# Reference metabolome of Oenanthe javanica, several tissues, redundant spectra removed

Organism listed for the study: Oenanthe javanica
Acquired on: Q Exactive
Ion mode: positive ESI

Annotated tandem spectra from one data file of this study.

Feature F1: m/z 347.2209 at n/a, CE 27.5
LARGE (40-100%): 93.0703 [C7H9+], 107.0857 [C8H11+], 151.0753 [C9H11O2+], 207.1376 [C13H19O2+], 347.2214 [C21H31O4+ precursor]. MEDIUM (10-40%): 81.0704 [C6H9+], 91.0547 [C7H7+], 105.0704 [C8H9+], 121.1013 [C9H13+], 123.0805 [C8H11O+], 131.0854 [C10H11+], 149.0958 [C10H13O+], 167.1066 [C10H15O2+], 189.1272 [C13H17O+].
-> The ion is C21H31O4+.

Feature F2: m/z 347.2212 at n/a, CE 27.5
LARGE (40-100%): 93.0704 [C7H9+], 105.0701 [C8H9+], 107.0857 [C8H11+], 123.0806 [C8H11O+], 151.0752 [C9H11O2+], 207.1378 [C13H19O2+], 347.2218 [C21H31O4+ precursor]. MEDIUM (10-40%): 81.0704 [C6H9+], 91.0546 [C7H7+], 121.1014 [C9H13+], 131.0856 [C10H11+], 149.0961 [C10H13O+], 167.1066 [C10H15O2+], 189.1273 [C13H17O+].
-> The ion is C21H31O4+.

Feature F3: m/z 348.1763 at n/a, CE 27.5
LARGE (40-100%): 74.0607 [C3H8NO+], 86.0970 [C5H12N+], 126.0551 [C6H8NO2+], 144.0655 [C6H10NO3+], 189.0869 [C7H13N2O4+], 217.0820 [C8H13N2O5+]. MEDIUM (10-40%): 84.0450 [C4H6NO+], 88.0399 [C3H6NO2+], 100.0761 [C5H10NO+], 129.0659 [C5H9N2O2+], 132.1020 [C6H14NO2+], 136.0618, 171.0761 [C7H11N2O3+], 330.1659 [C14H24N3O6+ (H2O lost)].
-> Likely formula C14H25N3O7 ([M+H]+, ion C14H26N3O7+).
Possible structures for C14H25N3O7 [M+H]+ (probability): 0.10 Asp-Thr-Leu, CC(C)CC(NC(=O)C(NC(=O)C(N)CC(=O)O)C(C)O)C(=O)O; 0.08 Asp-Thr-Ile, CCC(C)C(NC(=O)C(NC(=O)C(N)CC(=O)O)C(C)O)C(=O)O; 0.82 not listed

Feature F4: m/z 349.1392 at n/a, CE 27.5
LARGE (40-100%): 163.0389 [C9H7O3+], 169.0132 [C7H5O5+], 243.1127 [C14H15N2O2+], 271.1076 [C15H15N2O3+ (C2H6O3 lost)], 303.1336 [C16H19N2O4+ (CH2O2 lost)], 313.1182 [C17H17N2O4+ (2 H2O lost)]. MEDIUM (10-40%): 123.0078, 135.0440 [C8H7O2+], 141.0181 [C6H5O4+], 199.0861 [C12H11N2O+], 215.1178 [C13H15N2O+], 269.1286 [C16H17N2O2+ (CH4O4 lost)], 285.1229 [C16H17N2O3+ (CH2O2 + H2O lost)], 331.1282 [C17H19N2O5+ (H2O lost)].
-> Likely formula C17H20N2O6 ([M+H]+, ion C17H21N2O6+).

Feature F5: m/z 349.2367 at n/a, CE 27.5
LARGE (40-100%): 55.0551 [C4H7+], 67.0550 [C5H7+], 69.0706 [C5H9+], 79.0548 [C6H7+], 81.0705 [C6H9+], 91.0547 [C7H7+], 93.0703 [C7H9+], 105.0702 [C8H9+], 107.0859 [C8H11+], 119.0857 [C9H11+], 133.1012 [C10H13+], 149.0961 [C10H13O+], 275.2002 [C18H27O2+ (C3H6O2 lost)], 349.2369 [C21H33O4+ precursor].
-> The ion is C21H33O4+.
Possible structures for C21H34O5 [M+H-H2O]+ (probability): 0.38 CCC=CCC1C(=O)C=CC1CCCCCCCC(=O)OCC(O)CO; 0.62 not listed

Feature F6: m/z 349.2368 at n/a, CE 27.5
LARGE (40-100%): 67.0550 [C5H7+], 69.0706 [C5H9+], 79.0549 [C6H7+], 81.0705 [C6H9+], 91.0547 [C7H7+], 93.0703 [C7H9+], 95.0859 [C7H11+], 105.0702 [C8H9+], 107.0494 [C7H7O+], 119.0857 [C9H11+], 133.1012 [C10H13+], 275.2004 [C18H27O2+ (C3H6O2 lost)]. MEDIUM (10-40%): 97.0652 [C6H9O+], 131.0855 [C10H11+].
-> The ion is C21H33O4+.
Possible structures for C21H34O5 [M+H-H2O]+ (probability): 0.38 CCC=CCC1C(=O)C=CC1CCCCCCCC(=O)OCC(O)CO; 0.62 not listed

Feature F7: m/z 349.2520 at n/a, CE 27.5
LARGE (40-100%): 67.0549 [C5H7+], 81.0705 [C6H9+], 91.0546 [C7H7+], 93.0703 [C7H9+], 95.0860 [C7H11+], 105.0701 [C8H9+], 107.0857 [C8H11+], 119.0857 [C9H11+], 121.1013 [C9H13+], 131.0854 [C10H11+], 133.1011 [C10H13+], 145.1010 [C11H13+], 157.1013 [C12H13+], 349.2523 [C25H33O+ precursor].
-> The ion is C25H33O+.
Possible structures (probability): 0.09 CC(C=O)=CC=CC=C(C)C=CC=C(C)C=CC1C(C)=CC(O)CC1(C)C as [M+H-H2O]+; 0.04 CC(C=O)=CC=CC=C(C)C=CC=C(C)C=CC1C(C)=CC=CC1(C)C as [M+H]+ (in silico); 0.03 CC(C)=CC=CC(C)=CC=CC(C)=CC=CC=C(C)C=CC=C(C)C=O as [M+H]+ (in silico); 0.84 not listed

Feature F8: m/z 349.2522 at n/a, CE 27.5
LARGE (40-100%): 79.0549 [C6H7+], 81.0704 [C6H9+], 91.0547 [C7H7+], 93.0703 [C7H9+], 95.0859 [C7H11+], 105.0701 [C8H9+], 107.0858 [C8H11+], 109.1014 [C8H13+], 119.0856 [C9H11+], 121.1013 [C9H13+], 131.0854 [C10H11+], 133.1011 [C10H13+], 145.1010 [C11H13+], 349.2513 [C25H33O+ precursor].
-> The ion is C25H33O+.
Possible structures (probability): 0.09 CC(C=O)=CC=CC=C(C)C=CC=C(C)C=CC1C(C)=CC(O)CC1(C)C as [M+H-H2O]+; 0.04 CC(C=O)=CC=CC=C(C)C=CC=C(C)C=CC1C(C)=CC=CC1(C)C as [M+H]+ (in silico); 0.03 CC(C)=CC=CC(C)=CC=CC(C)=CC=CC=C(C)C=CC=C(C)C=O as [M+H]+ (in silico); 0.84 not listed

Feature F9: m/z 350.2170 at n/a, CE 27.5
LARGE (40-100%): 93.0704 [C7H9+], 107.0858 [C8H11+], 135.1168 [C10H15+], 153.1274 [C10H17O+], 171.1379 [C10H19O2+]. MEDIUM (10-40%): 55.0550 [C4H7+], 71.0497 [C4H7O+], 81.0704 [C6H9+], 83.0861 [C6H11+], 85.0290 [C4H5O2+], 95.0861 [C7H11+], 97.0651 [C6H9O+], 109.1016 [C8H13+], 123.1168 [C9H15+].
-> The ion is C16H32NO7+.

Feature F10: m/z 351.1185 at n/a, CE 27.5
LARGE (40-100%): 256.0604 [C14H10NO4+ (C2H9NO3 lost)], 298.0708 [C16H12NO5+ (2 H2O + NH3 lost)]. MEDIUM (10-40%): 200.0706 [C12H10NO2+], 228.0658 [C13H10NO3+], 248.1392, 316.0813 [C16H14NO6+ (H2O + NH3 lost)], 334.0918 [C16H16NO7+ (NH3 lost)]. SMALL (0-10%): 144.0808 [C10H10N+], 172.0754 [C11H10NO+], 186.0914 [C12H12NO+], 214.0872 [C13H12NO2+], 242.0814 [C14H12NO3+], 270.0761 [C15H12NO4+ (CH7NO3 lost)], 333.1090 [C16H17N2O6+ (H2O lost)].
-> Likely formula C16H18N2O7 ([M+H]+, ion C16H19N2O7+).

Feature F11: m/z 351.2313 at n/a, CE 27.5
LARGE (40-100%): 93.0702 [C7H9+], 95.0860 [C7H11+], 105.0703 [C8H9+], 107.0858 [C8H11+], 119.0857 [C9H11+], 121.1013 [C9H13+], 351.2303 [C24H31O2+ precursor]. MEDIUM (10-40%): 67.0550 [C5H7+], 81.0704 [C6H9+], 91.0547 [C7H7+], 133.1012 [C10H13+], 145.1011 [C11H13+], 157.1009 [C12H13+], 159.1167 [C12H15+].
-> The ion is C24H31O2+.
Possible structures (probability): 0.07 Bufalin, CC12CCC(O)CC1CCC1C2CCC2(C)C(c3ccc(=O)oc3)CCC12O as [M+H-2H2O]+; 0.04 CC1=CC2=CCC3C(C(O)CC4(C)C3C3CC3C43CCC(=O)O3)C2(C)CC1 as [M+H-H2O]+; 0.89 not listed

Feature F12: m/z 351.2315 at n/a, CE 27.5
LARGE (40-100%): 105.0702 [C8H9+], 119.0857 [C9H11+], 121.1013 [C9H13+], 351.2305 [C24H31O2+ precursor]. MEDIUM (10-40%): 81.0704 [C6H9+], 91.0547 [C7H7+], 93.0705 [C7H9+], 95.0859 [C7H11+], 107.0859 [C8H11+], 131.0856 [C10H11+], 133.1013 [C10H13+], 145.1012 [C11H13+], 157.1012 [C12H13+], 159.1166 [C12H15+].
-> The ion is C24H31O2+.
Possible structures (probability): 0.07 Bufalin, CC12CCC(O)CC1CCC1C2CCC2(C)C(c3ccc(=O)oc3)CCC12O as [M+H-2H2O]+; 0.04 CC1=CC2=CCC3C(C(O)CC4(C)C3C3CC3C43CCC(=O)O3)C2(C)CC1 as [M+H-H2O]+; 0.89 not listed

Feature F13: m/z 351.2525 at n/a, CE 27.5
LARGE (40-100%): 67.0549 [C5H7+], 71.0862 [C5H11+], 79.0548 [C6H7+], 81.0704 [C6H9+], 93.0703 [C7H9+], 179.1429 [C12H19O+]. MEDIUM (10-40%): 91.0547 [C7H7+], 95.0860 [C7H11+], 99.0808 [C6H11O+], 107.0858 [C8H11+], 121.1013 [C9H13+], 135.1168 [C10H15+], 277.2158 [C18H29O2+ (C3H6O2 lost)], 351.2535 [C21H35O4+ precursor].
-> The ion is C21H35O4+.

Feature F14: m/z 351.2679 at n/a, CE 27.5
LARGE (40-100%): 69.0706 [C5H9+], 81.0705 [C6H9+], 91.0545 [C7H7+], 93.0702 [C7H9+], 95.0859 [C7H11+], 105.0701 [C8H9+], 107.0859 [C8H11+], 119.0857 [C9H11+], 121.1014 [C9H13+], 133.1008 [C10H13+], 145.1006 [C11H13+]. MEDIUM (10-40%): 109.1016 [C8H13+], 157.1004 [C12H13+], 161.0961 [C11H13O+].
-> The ion is C25H35O+. Class: Prenol lipids.

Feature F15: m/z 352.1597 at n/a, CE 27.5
LARGE (40-100%): 69.0342 [C4H5O+], 69.0706 [C5H9+], 85.0289 [C4H5O2+], 97.0287 [C5H5O2+], 105.0185 [C3H5O4+], 127.0388 [C6H7O3+], 145.0493 [C6H9O4+]. MEDIUM (10-40%): 81.0339 [C5H5O+], 86.0970, 87.0081 [C3H3O3+], 109.0286 [C6H5O2+], 159.0289 [C6H7O5+], 231.0495, 325.0697.
-> Likely formula C14H22O9 ([M+NH4]+, ion C14H26NO9+).
Possible structures for C14H22O9 [M+NH4]+ (probability): 0.10 CC(C)=CCOC1OC(COC(=O)CC(=O)O)C(O)C(O)C1O (in silico); 0.04 C=CC(C)(C)OC1OC(COC(=O)CC(=O)O)C(O)C(O)C1O (in silico); 0.86 not listed

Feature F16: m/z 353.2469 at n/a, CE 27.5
LARGE (40-100%): 95.0496 [C6H7O+], 119.0857 [C9H11+], 353.2477 [C24H33O2+ precursor]. MEDIUM (10-40%): 71.0498 [C4H7O+], 81.0705 [C6H9+], 93.0703 [C7H9+], 105.0701 [C8H9+], 107.0858 [C8H11+], 133.1013 [C10H13+], 135.1167 [C10H15+], 145.1012 [C11H13+], 157.1015 [C12H13+], 161.0960 [C11H13O+], 335.2368 [C24H31O+ (H2O lost)].
-> The ion is C24H33O2+.

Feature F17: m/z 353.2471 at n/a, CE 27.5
LARGE (40-100%): 69.0706 [C5H9+], 81.0706 [C6H9+], 91.0548 [C7H7+], 93.0704 [C7H9+], 95.0860 [C7H11+], 105.0704 [C8H9+], 107.0858 [C8H11+], 119.0858 [C9H11+], 121.1012 [C9H13+], 133.1011 [C10H13+], 137.0597 [C8H9O2+], 177.1639 [C13H21+], 189.1644 [C14H21+], 353.2467 [C24H33O2+ precursor].
-> The ion is C24H33O2+.

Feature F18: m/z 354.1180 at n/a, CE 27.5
LARGE (40-100%): 174.0549 [C10H8NO2+], 192.0653 [C10H10NO3+], 354.1181 [C16H20NO8+ precursor]. MEDIUM (10-40%): 146.0600 [C9H8NO+]. SMALL (0-10%): 94.0656 [C6H8N+], 118.0653 [C8H8N+], 122.0602 [C7H8NO+], 164.0705 [C9H10NO2+].
-> The ion is C16H20NO8+.

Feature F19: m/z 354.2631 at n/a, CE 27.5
LARGE (40-100%): 154.1226 [C9H16NO+], 172.1332 [C9H18NO2+], 196.1332 [C11H18NO2+], 354.2638 [C20H36NO4+ precursor]. MEDIUM (10-40%): 56.0503 [C3H6N+], 67.0550 [C5H7+], 69.0706 [C5H9+], 79.0549 [C6H7+], 81.0705 [C6H9+], 95.0858 [C7H11+], 109.1016 [C8H13+], 277.2161 [C18H29O2+ (C2H7NO2 lost)], 294.2429 [C18H32NO2+ (C2H4O2 lost)], 308.2578.
-> The ion is C20H36NO4+.

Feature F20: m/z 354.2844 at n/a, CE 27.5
LARGE (40-100%): 103.0757 [C5H11O2+]. MEDIUM (10-40%): 59.0499 [C3H7O+], 87.0446 [C4H7O2+]. SMALL (0-10%): 57.0707 [C4H9+], 67.0549 [C5H7+], 81.0704 [C6H9+], 262.2242.
-> Likely formula C17H36O6 ([M+NH4]+, ion C17H40NO6+). Class: Organooxygen compounds.
Possible structures for C17H36O6 [M+NH4]+ (probability): 0.42 CCCCOCCOCCOCOCCOCCOCCCC; 0.58 not listed

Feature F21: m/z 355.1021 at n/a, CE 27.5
LARGE (40-100%): 163.0389 [C9H7O3+]. MEDIUM (10-40%): 91.0579, 135.0440 [C8H7O2+], 145.0284 [C9H5O2+]. SMALL (0-10%): 89.0390 [C7H5+], 117.0337 [C8H5O+].
-> Putatively Chlorogenic Acid (C16H18O9, [M+H]+): O=C(C=Cc1ccc(O)c(O)c1)OC1CC(O)(C(=O)O)CC(O)C1O The isomer Cryptochlorogenic acid (O=C(C=Cc1ccc(O)c(O)c1)OC1C(O)CC(O)(C(=O)O)CC1O) fits about as well. (Organic oxygen compounds > Organooxygen compounds)

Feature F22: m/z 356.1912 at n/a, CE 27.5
LARGE (40-100%): 95.0859 [C7H11+], 113.0962 [C7H13O+], 131.1067 [C7H15O2+]. MEDIUM (10-40%): 70.0658, 85.0287 [C4H5O2+], 86.0970, 91.0577, 97.0288 [C5H5O2+], 105.0338 [C7H5O+], 110.0716, 123.0806 [C8H11O+], 177.1124 [C8H17O4+], 212.1645 [C12H22NO2+], 313.1064.
-> The ion is C14H30NO9+.

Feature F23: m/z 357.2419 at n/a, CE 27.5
LARGE (40-100%): 79.0548 [C6H7+], 91.0547 [C7H7+], 105.0702 [C8H9+]. MEDIUM (10-40%): 55.0550 [C4H7+], 67.0549 [C5H7+], 81.0705 [C6H9+], 93.0703 [C7H9+], 105.0339 [C7H5O+], 107.0859 [C8H11+], 117.0701 [C9H9+], 119.0855 [C9H11+], 128.0623 [C10H8+•], 129.0703 [C10H9+], 357.2414 [C23H33O3+ precursor].
-> The ion is C23H33O3+.

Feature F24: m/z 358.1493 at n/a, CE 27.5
LARGE (40-100%): 79.0548 [C6H7+], 91.0546 [C7H7+], 105.0702 [C8H9+], 133.0647 [C9H9O+], 161.0596 [C10H9O2+], 230.1750. MEDIUM (10-40%): 55.0186 [C3H3O+], 69.0706 [C5H9+], 95.0496 [C6H7O+], 103.0545 [C8H7+], 105.0338 [C7H5O+], 115.0544 [C9H7+], 116.1072, 119.0493 [C8H7O+].
-> The ion is C16H24NO8+.

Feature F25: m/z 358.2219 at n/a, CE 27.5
LARGE (40-100%): 116.1072 [C6H14NO+], 230.1750 [C12H24NO3+]. MEDIUM (10-40%): 55.0550 [C4H7+], 69.0706 [C5H9+], 86.0606 [C4H8NO+], 98.0969 [C6H12N+], 212.1641 [C12H22NO2+], 244.1543 [C12H22NO4+], 340.2117 [C18H30NO5+ (H2O lost)], 358.2251 [C18H32NO6+ precursor]. SMALL (0-10%): 83.0497 [C5H7O+], 96.0813 [C6H10N+], 111.0443 [C6H7O2+], 142.0862 [C7H12NO2+].
-> The ion is C18H32NO6+.

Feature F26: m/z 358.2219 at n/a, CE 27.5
LARGE (40-100%): 116.1072 [C6H14NO+], 230.1750 [C12H24NO3+]. MEDIUM (10-40%): 69.0706 [C5H9+], 86.0606 [C4H8NO+], 86.0970 [C5H12N+], 212.1644 [C12H22NO2+], 237.0754, 358.2221 [C18H32NO6+ precursor]. SMALL (0-10%): 55.0550 [C4H7+], 79.0549 [C6H7+], 96.0812 [C6H10N+], 98.0969 [C6H12N+], 142.0861 [C7H12NO2+], 244.1540 [C12H22NO4+].
-> The ion is C18H32NO6+.

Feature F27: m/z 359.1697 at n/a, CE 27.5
LARGE (40-100%): 197.1171 [C11H17O3+]. MEDIUM (10-40%): 107.0858 [C8H11+], 133.1012 [C10H13+], 167.1066 [C10H15O2+], 179.1066 [C11H15O2+]. SMALL (0-10%): 85.0290 [C4H5O2+], 86.0970, 93.0704 [C7H9+], 105.0702 [C8H9+], 119.0857 [C9H11+], 121.1012 [C9H13+], 151.1116 [C10H15O+], 161.0962 [C11H13O+].
-> Likely formula C17H26O8 ([M+H]+, ion C17H27O8+).

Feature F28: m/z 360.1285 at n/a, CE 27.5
LARGE (40-100%): 163.0389 [C9H7O3+]. MEDIUM (10-40%): 85.0290 [C4H5O2+], 135.0441 [C8H7O2+], 145.0284 [C9H5O2+], 181.0495 [C9H9O4+]. SMALL (0-10%): 69.0343 [C4H5O+], 86.0969, 97.0289 [C5H5O2+], 117.0338 [C8H5O+], 145.0493 [C6H9O4+], 147.0437 [C9H7O2+], 165.0549 [C9H9O3+].
-> The ion is C15H22NO9+. Class: Organooxygen compounds.

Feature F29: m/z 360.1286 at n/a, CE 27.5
LARGE (40-100%): 149.0232 [C8H5O3+], 163.0389 [C9H7O3+]. MEDIUM (10-40%): 84.0449, 86.0969, 181.0493 [C9H9O4+]. SMALL (0-10%): 70.0658, 85.0289 [C4H5O2+], 135.0440 [C8H7O2+].
-> The ion is C15H22NO9+. Class: Organooxygen compounds.

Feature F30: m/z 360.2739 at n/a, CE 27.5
LARGE (40-100%): 55.0549 [C4H7+], 67.0549 [C5H7+], 69.0704 [C5H9+], 71.0499 [C4H7O+], 79.0548 [C6H7+], 81.0703 [C6H9+], 93.0703 [C7H9+], 105.0701 [C8H9+], 107.0858 [C8H11+], 109.1013 [C8H13+], 121.1012 [C9H13+], 173.1172 [C9H17O3+]. MEDIUM (10-40%): 95.0858 [C7H11+], 119.0856 [C9H11+].
-> Likely formula C19H34O5 ([M+NH4]+, ion C19H38NO5+). Class: Fatty Acyls.
